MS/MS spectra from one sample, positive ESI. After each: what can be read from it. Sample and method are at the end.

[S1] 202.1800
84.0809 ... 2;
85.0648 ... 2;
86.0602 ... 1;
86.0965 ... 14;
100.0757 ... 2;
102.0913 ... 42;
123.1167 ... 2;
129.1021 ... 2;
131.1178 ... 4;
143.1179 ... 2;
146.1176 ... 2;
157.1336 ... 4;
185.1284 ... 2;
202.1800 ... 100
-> Ion C11H24NO2+, likely [M+H]+ of C11H23NO2; structure open. Retention time: 30 s.
Peak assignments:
- 84.0809 = C5H10N+ (C6H14O2 lost)
- 85.0648 = C5H9O+ (C6H15NO lost)
- 86.0965 = C5H12N+ (C6H12O2 lost)
- 100.0757 = C5H10NO+ (C6H14O lost)
- 102.0913 = C5H12NO+ (C6H12O lost)
- 123.1167 = C9H15+ (C2H9NO2 lost)
- 146.1176 = C7H16NO2+ (C4H8 lost)
- 202.1800 = precursor
Structure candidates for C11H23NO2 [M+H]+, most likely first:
- 4-Hydroxy-1-(2-hydroxyethyl)-2,2,6,6-tetramethylpiperidine, CC1(C)CC(O)CC(C)(C)N1CCO (0.20)
- not listed (0.80)

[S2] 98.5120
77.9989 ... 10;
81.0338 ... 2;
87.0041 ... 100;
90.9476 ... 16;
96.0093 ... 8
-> Unassigned. Retention time: 81 s.

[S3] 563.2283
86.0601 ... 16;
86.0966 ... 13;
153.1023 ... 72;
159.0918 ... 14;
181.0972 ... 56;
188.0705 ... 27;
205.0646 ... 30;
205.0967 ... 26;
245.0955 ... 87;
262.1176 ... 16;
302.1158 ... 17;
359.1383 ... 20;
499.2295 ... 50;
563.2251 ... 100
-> Ion C25H35N6O7S+, likely [M+H]+ of C25H34N6O7S; structure open. Retention time: 110 s.
Peak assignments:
- 86.0601 = C4H8NO+
- 86.0966 = C5H12N+
- 153.1023 = C8H13N2O+
- 159.0918 = C10H11N2+
- 181.0972 = C9H13N2O2+
- 188.0705 = C11H10NO2+
- 205.0967 = C11H13N2O2+
- 499.2295 = C24H31N6O6+ (CH4OS lost)
- 563.2251 = precursor
Structure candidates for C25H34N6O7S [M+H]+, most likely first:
- CS(=O)CCC(NC(=O)C1CCCN1)C(=O)NCC(=O)NCC(=O)NC(Cc1c[nH]c2ccccc12)C(=O)O (in silico) (0.22)
- not listed (0.78)

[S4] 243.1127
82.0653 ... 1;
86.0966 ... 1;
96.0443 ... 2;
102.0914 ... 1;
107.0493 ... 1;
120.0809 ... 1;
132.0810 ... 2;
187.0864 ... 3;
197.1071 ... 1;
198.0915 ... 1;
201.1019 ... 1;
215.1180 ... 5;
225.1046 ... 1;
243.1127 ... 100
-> Composition C14H15N2O2+; not identified further. Retention time: 156 s.
Peak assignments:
- 82.0653 = C5H8N+ (C9H7NO2 lost)
- 96.0443 = C5H6NO+ (C9H9NO lost)
- 107.0493 = C7H7O+ (C7H8N2O lost)
- 120.0809 = C8H10N+ (C6H5NO2 lost)
- 132.0810 = C9H10N+ (C5H5NO2 lost)
- 187.0864 = C11H11N2O+ (C3H4O lost)
- 197.1071 = C13H13N2+ (CH2O2 lost)
- 198.0915 = C13H12NO+ (CH3NO lost)
- 201.1019 = C12H13N2O+ (C2H2O lost)
- 215.1180 = C13H15N2O+ (CO lost)
- 243.1127 = precursor

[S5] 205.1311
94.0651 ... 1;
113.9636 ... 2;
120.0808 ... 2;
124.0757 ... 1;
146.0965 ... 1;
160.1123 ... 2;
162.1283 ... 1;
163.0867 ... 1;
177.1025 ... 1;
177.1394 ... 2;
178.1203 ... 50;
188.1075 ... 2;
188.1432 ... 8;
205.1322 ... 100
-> Composition C10H18N2NaO+; not identified further. Retention time: 162 s.
Peak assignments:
- 178.1203 = C9H17NNaO+ (HCN lost)
- 205.1322 = precursor

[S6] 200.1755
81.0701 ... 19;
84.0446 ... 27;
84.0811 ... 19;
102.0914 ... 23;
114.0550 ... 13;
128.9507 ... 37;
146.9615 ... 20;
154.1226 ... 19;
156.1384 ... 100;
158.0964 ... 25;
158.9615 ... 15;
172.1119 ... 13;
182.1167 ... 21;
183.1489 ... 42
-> Composition C10H22N3O+; not identified further. Retention time: 164 s.
Peak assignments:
- 81.0701 = C6H9+ (C4H13N3O lost)
- 84.0446 = C4H6NO+ (C6H16N2 lost)
- 84.0811 = C5H10N+ (C5H12N2O lost)
- 102.0914 = C5H12NO+ (C5H10N2 lost)
- 154.1226 = C9H16NO+ (CH6N2 lost)
- 156.1384 = C9H18NO+ (CH4N2 lost)
- 183.1489 = C10H19N2O+ (NH3 lost)

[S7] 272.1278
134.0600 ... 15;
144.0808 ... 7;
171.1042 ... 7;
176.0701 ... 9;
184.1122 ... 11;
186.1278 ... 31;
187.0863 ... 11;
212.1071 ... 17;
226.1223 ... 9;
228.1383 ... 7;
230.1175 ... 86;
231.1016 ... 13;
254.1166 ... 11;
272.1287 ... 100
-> Ion C16H18NO3+, likely [M+H]+ of C16H17NO3; structure open. Retention time: 179 s.
Peak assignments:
- 134.0600 = C8H8NO+ (C8H10O2 lost)
- 144.0808 = C10H10N+ (C6H8O3 lost)
- 176.0701 = C10H10NO2+ (C6H8O lost)
- 184.1122 = C13H14N+ (C3H4O3 lost)
- 186.1278 = C13H16N+ (C3H2O3 lost)
- 212.1071 = C14H14NO+ (C2H4O2 lost)
- 226.1223 = C15H16NO+ (CH2O2 lost)
- 228.1383 = C15H18NO+ (CO2 lost)
- 230.1175 = C14H16NO2+ (C2H2O lost)
- 231.1016 = C14H15O3+ (C2H3N lost)
- 254.1166 = C16H16NO2+ (H2O lost)
- 272.1287 = precursor

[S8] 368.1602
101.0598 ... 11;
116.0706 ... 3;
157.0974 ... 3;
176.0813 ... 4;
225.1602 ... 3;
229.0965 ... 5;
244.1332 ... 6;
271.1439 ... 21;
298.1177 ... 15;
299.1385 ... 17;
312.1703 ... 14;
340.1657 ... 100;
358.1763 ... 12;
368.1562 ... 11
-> Best ion formula, uncertain: C20H22N3O4+. Retention time: 201 s.
Peak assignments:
- 101.0598 = C5H9O2+
- 229.0965 = C13H13N2O2+ (C7H9NO2 lost)
- 244.1332 = C15H18NO2+ (C5H4N2O2 lost)
- 271.1439 = C16H19N2O2+ (C4H3NO2 lost)
- 298.1177 = C16H16N3O3+ (C4H6O lost)
- 299.1385 = C17H19N2O3+ (C3H3NO lost)
- 312.1703 = C18H22N3O2+ (C2O2 lost)
- 340.1657 = C19H22N3O3+ (CO lost)

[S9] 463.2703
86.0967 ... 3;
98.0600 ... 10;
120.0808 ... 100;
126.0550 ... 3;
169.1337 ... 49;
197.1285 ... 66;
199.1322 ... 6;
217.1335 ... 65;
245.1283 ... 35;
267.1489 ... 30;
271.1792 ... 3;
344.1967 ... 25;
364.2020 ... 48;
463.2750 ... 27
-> Composition C27H35N4O3+; not identified further. Retention time: 201 s.
Peak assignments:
- 98.0600 = C5H8NO+
- 120.0808 = C8H10N+
- 169.1337 = C9H17N2O+
- 197.1285 = C10H17N2O2+
- 217.1335 = C13H17N2O+
- 245.1283 = C14H17N2O2+
- 267.1489 = C17H19N2O+ (C10H16N2O2 lost)
- 344.1967 = C19H26N3O3+ (C8H9N lost)
- 364.2020 = C22H26N3O2+ (C5H9NO lost)
- 463.2750 = precursor
Structure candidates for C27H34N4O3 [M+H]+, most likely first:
- CC(C)C(N)C(=O)N1CCCC1C(=O)NC(Cc1ccccc1)C(=O)N1CCc2ccccc21 (in silico) (0.15)
- not listed (0.85)

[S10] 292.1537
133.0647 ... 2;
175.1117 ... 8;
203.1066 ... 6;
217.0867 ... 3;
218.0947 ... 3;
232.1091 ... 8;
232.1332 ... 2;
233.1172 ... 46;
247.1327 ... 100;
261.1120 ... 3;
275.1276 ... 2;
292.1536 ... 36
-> Composition C16H22NO4+; not identified further. Retention time: 202 s.
Peak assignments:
- 175.1117 = C12H15O+ (C4H7NO3 lost)
- 203.1066 = C13H15O2+ (C3H7NO2 lost)
- 233.1172 = C14H17O3+ (C2H5NO lost)
- 247.1327 = C15H19O3+ (CH3NO lost)
- 292.1536 = precursor

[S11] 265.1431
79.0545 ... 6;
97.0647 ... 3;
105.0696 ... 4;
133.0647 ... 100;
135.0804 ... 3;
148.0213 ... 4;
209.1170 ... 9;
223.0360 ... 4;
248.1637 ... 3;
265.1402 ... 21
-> Composition C15H21O4+; not identified further. Retention time: 222 s.
Peak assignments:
- 79.0545 = C6H7+ (C9H14O4 lost)
- 133.0647 = C9H9O+ (C6H12O3 lost)
- 209.1170 = C12H17O3+ (C3H4O lost)

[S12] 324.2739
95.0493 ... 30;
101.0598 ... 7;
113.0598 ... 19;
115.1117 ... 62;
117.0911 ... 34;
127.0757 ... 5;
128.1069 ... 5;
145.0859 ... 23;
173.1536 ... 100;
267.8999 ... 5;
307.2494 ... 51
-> Ion C16H38NO5+, likely [M+NH4]+ of C16H34O5; structure open. Retention time: 252 s.
Peak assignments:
- 95.0493 = C6H7O+
- 101.0598 = C5H9O2+
- 113.0598 = C6H9O2+
- 115.1117 = C7H15O+
- 117.0911 = C6H13O2+
- 127.0757 = C7H11O2+ (C9H27NO3 lost)
- 145.0859 = C7H13O3+ (C9H25NO2 lost)
- 173.1536 = C10H21O2+ (C6H17NO3 lost)
- 307.2494 = C16H35O5+ (NH3 lost)
Structure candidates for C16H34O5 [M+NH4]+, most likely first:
- CCCCOCC(C)OCC(C)OCC(C)OCC(C)O (0.45)
- 3-[3-[3-(3-butoxypropoxy)propoxy]propoxy]propan-1-ol, CCCCOCCCOCCCOCCCOCCCO (0.16)
- 2-[2-[2-(2-butoxypropoxy)propoxy]propoxy]propan-1-ol, CCCCOC(C)COC(C)COC(C)COC(C)CO (0.04)
- not listed (0.35)

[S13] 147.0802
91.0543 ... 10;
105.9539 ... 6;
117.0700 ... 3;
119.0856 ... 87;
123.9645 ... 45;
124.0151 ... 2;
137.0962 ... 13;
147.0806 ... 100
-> Composition C10H11O+; not identified further. Retention time: 300 s.
Peak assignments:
- 91.0543 = C7H7+ (C3H4O lost)
- 119.0856 = C9H11+ (CO lost)
- 147.0806 = precursor

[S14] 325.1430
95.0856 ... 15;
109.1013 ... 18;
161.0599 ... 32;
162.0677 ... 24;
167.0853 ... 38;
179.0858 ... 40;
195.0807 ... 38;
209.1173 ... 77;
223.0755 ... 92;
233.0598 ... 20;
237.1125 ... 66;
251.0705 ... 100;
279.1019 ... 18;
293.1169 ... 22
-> Composition C20H21O4+; not identified further. Retention time: 306 s.
Peak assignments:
- 95.0856 = C7H11+
- 109.1013 = C8H13+
- 161.0599 = C10H9O2+ (C10H12O2 lost)
- 162.0677 = C10H10O2+•
- 167.0853 = C13H11+ (C7H10O4 lost)
- 179.0858 = C14H11+ (C6H10O4 lost)
- 195.0807 = C14H11O+ (C6H10O3 lost)
- 209.1173 = C12H17O3+ (C8H4O lost)
- 223.0755 = C15H11O2+ (C5H10O2 lost)
- 237.1125 = C13H17O4+ (C7H4 lost)
- 251.0705 = C16H11O3+ (C4H10O lost)
- 279.1019 = C18H15O3+ (C2H6O lost)
- 293.1169 = C19H17O3+ (CH4O lost)

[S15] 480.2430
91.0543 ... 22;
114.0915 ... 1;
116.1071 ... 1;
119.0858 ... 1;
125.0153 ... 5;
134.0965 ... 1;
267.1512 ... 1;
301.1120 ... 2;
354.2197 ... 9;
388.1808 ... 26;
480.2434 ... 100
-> Unknown. Retention time: 322 s.

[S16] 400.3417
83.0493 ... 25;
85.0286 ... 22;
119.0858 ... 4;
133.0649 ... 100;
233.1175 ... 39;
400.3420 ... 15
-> Composition C23H46NO4+; not identified further. Class: Fatty Acyls. Retention time: 327 s.
Peak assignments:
- 83.0493 = C5H7O+
- 85.0286 = C4H5O2+
- 133.0649 = C9H9O+
- 400.3420 = precursor

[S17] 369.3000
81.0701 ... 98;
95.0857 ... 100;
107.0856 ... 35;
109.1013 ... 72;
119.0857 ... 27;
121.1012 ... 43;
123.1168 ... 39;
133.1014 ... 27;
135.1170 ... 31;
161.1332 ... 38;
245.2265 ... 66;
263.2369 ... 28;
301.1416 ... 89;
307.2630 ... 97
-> Ion C22H41O4+, likely [M+H]+ of C22H40O4; structure open. Retention time: 328 s.
Peak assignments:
- 81.0701 = C6H9+
- 95.0857 = C7H11+
- 107.0856 = C8H11+
- 109.1013 = C8H13+
- 119.0857 = C9H11+
- 121.1012 = C9H13+
- 123.1168 = C9H15+
- 133.1014 = C10H13+
- 135.1170 = C10H15+
- 161.1332 = C12H17+
- 263.2369 = C18H31O+ (C4H10O3 lost)
- 307.2630 = C20H35O2+ (C2H6O2 lost)
Structure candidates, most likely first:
- 2-(2-hydroxyethoxy)ethyl (9Z,12Z)-octadeca-9,12-dienoate, CCCCCC=CCC=CCCCCCCCC(=O)OCCOCCO as [M+H]+ (0.44)
- 2-(2-hydroxyethoxy)ethyl (Z,12R)-12-hydroxyoctadec-9-enoate, CCCCCCC(O)CC=CCCCCCCCC(=O)OCCOCCO as [M+H-H2O]+ (0.03)
- not listed (0.53)

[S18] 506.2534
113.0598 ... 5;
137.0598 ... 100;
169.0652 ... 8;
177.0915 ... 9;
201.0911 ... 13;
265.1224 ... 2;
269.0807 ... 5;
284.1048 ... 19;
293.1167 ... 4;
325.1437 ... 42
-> Ion C30H36NO6+, likely [M+NH4]+ of C30H32O6; structure open. Retention time: 342 s.
Peak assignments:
- 113.0598 = C6H9O2+
- 137.0598 = C8H9O2+
- 169.0652 = C12H9O+
- 177.0915 = C11H13O2+
- 201.0911 = C13H13O2+
- 269.0807 = C16H13O4+
- 284.1048 = C17H16O4+•
- 293.1167 = C19H17O3+
- 325.1437 = C20H21O4+ (C10H15NO2 lost)
Structure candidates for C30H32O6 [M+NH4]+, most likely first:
- C=CCc1ccc(OCC2c3cc(CC=C)cc(OC)c3OC2c2ccc(O)c(OC)c2)c(OC)c1 (0.15)
- not listed (0.85)

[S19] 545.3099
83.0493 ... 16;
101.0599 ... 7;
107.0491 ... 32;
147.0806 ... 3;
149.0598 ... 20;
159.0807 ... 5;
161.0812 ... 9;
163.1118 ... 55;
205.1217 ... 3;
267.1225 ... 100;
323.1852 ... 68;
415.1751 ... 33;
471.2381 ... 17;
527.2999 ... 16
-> Composition C31H45O8+; not identified further. Retention time: 387 s.
Peak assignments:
- 83.0493 = C5H7O+
- 101.0599 = C5H9O2+
- 107.0491 = C7H7O+
- 149.0598 = C9H9O2+
- 159.0807 = C11H11O+
- 161.0812 = C7H13O4+
- 163.1118 = C11H15O+
- 267.1225 = C14H19O5+
- 323.1852 = C18H27O5+
- 415.1751 = C23H27O7+ (C8H18O lost)
- 471.2381 = C27H35O7+ (C4H10O lost)
- 527.2999 = C31H43O7+ (H2O lost)

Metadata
Source: Homo sapiens
Mass spectrometer: Q Exactive
Material: tooth powder
Clinical group: no disease reported
Extract: methanol-water (1:1)
Method: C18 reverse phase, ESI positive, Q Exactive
Data set: phase2 1000 teeth
